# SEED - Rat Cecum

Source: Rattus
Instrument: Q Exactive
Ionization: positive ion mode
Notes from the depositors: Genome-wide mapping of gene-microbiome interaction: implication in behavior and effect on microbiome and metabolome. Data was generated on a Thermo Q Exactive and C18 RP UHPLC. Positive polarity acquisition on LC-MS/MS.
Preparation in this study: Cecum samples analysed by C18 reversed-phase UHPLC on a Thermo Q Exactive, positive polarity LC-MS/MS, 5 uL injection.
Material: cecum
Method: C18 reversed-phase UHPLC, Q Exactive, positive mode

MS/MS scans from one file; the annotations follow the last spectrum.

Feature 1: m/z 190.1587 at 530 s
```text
107.060=0.01
108.056=0.01
134.096=0.03 C9H12N+ loss of C4H8
148.087=0.04
148.112=0.18 C10H14N+ loss of C3H6
149.023=0.09
149.070=0.01
174.114=0.01
174.127=0.03 C12H16N+ loss of CH4
190.159=1.00 C13H20N+ precursor
```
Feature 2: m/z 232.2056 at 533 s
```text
52.083=0.03
148.111=0.06 C10H14N+ loss of C6H12
162.128=0.05 C11H16N+ loss of C5H10
174.127=0.20 C12H16N+ loss of C4H10
190.159=0.07 C13H20N+ loss of C3H6
232.206=1.00 C16H26N+ precursor
```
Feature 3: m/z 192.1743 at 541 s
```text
133.065=0.01
134.096=0.03 C9H12N+ loss of C4H10
148.112=0.15 C10H14N+ loss of C3H8
148.977=0.01
149.116=0.04
150.102=0.01
169.989=0.01
175.085=0.01
175.122=0.01
192.174=1.00 C13H22N+ precursor
```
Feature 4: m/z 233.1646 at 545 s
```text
113.862=0.03
148.112=0.19 C10H14N+ loss of C4H7NO
162.127=0.05 C11H16N+ loss of C3H5NO
174.128=0.34 C12H16N+ loss of C2H5NO
176.143=0.07 C12H18N+ loss of C2H3NO
190.158=0.06 C13H20N+ loss of HNCO
193.875=0.04
233.165=1.00 C14H21N2O+ precursor
```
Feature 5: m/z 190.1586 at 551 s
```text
134.096=0.01 C9H12N+ loss of C4H8
148.086=0.03
148.112=0.13 C10H14N+ loss of C3H6
149.023=0.05
149.082=0.02
160.112=0.01 C11H14N+ loss of C2H6
172.087=0.01
173.082=0.02
174.128=0.02 C12H16N+ loss of CH4
190.159=1.00 C13H20N+ precursor
```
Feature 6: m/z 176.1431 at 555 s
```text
134.071=0.01
134.096=0.10 C9H12N+ loss of C3H6
135.044=0.01
135.926=0.01
153.937=0.01
160.112=0.01 C11H14N+ loss of CH4
161.120=0.01
176.143=1.00 C12H18N+ precursor
```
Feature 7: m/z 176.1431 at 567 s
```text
134.071=0.01
134.096=0.11 C9H12N+ loss of C3H6
135.054=0.01
135.091=0.01
135.926=0.01
148.086=0.01
153.937=0.01
160.112=0.02 C11H14N+ loss of CH4
161.119=0.01
176.143=1.00 C12H18N+ precursor
```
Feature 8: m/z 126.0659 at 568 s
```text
59.061=0.01 C2H7N2+ loss of C3HNO
84.044=0.08 C4H6NO+ loss of CH2N2
84.056=0.03 C3H6N3+ loss of C2H2O
84.946=0.01
85.040=0.02 C3H5N2O+ loss of C2H3N
86.035=0.01
102.956=0.01
116.972=0.03
126.066=1.00 C5H8N3O+ precursor
```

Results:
1 (190.1587): Composition C13H20N+; not identified further.
2 (232.2056): Likely formula C16H25N ([M+H]+, ion C16H26N+).
3 (192.1743): Composition C13H22N+; not identified further.
4 (233.1646): Likely formula C14H20N2O ([M+H]+, ion C14H21N2O+).
5 (190.1586): Composition C13H20N+; not identified further.
Structure candidates for C13H19N [M+H]+, most likely first: 0.04 3,3-dimethyl-6-propan-2-yl-1,2-dihydroindole, CC(C)c1ccc2c(c1)NCC2(C)C; 0.04 2-methyl-8-propan-2-yl-1,2,3,4-tetrahydroquinoline, CC1CCc2cccc(C(C)C)c2N1; 0.04 3,3-dimethyl-7-propan-2-yl-1,2-dihydroindole, CC(C)c1cccc2c1NCC2(C)C; 0.88 other
6 (176.1431): Composition C12H18N+; not identified further.
7 (176.1431): Composition C12H18N+; not identified further.
8 (126.0659): Likely formula C5H7N3O ([M+H]+, ion C5H8N3O+).
Structure candidates for C5H7N3O [M+H]+, most likely first: 0.48 2-amino-4-hydroxy-6-methylpyrimidine, Cc1cc(O)nc(N)n1; 0.52 other
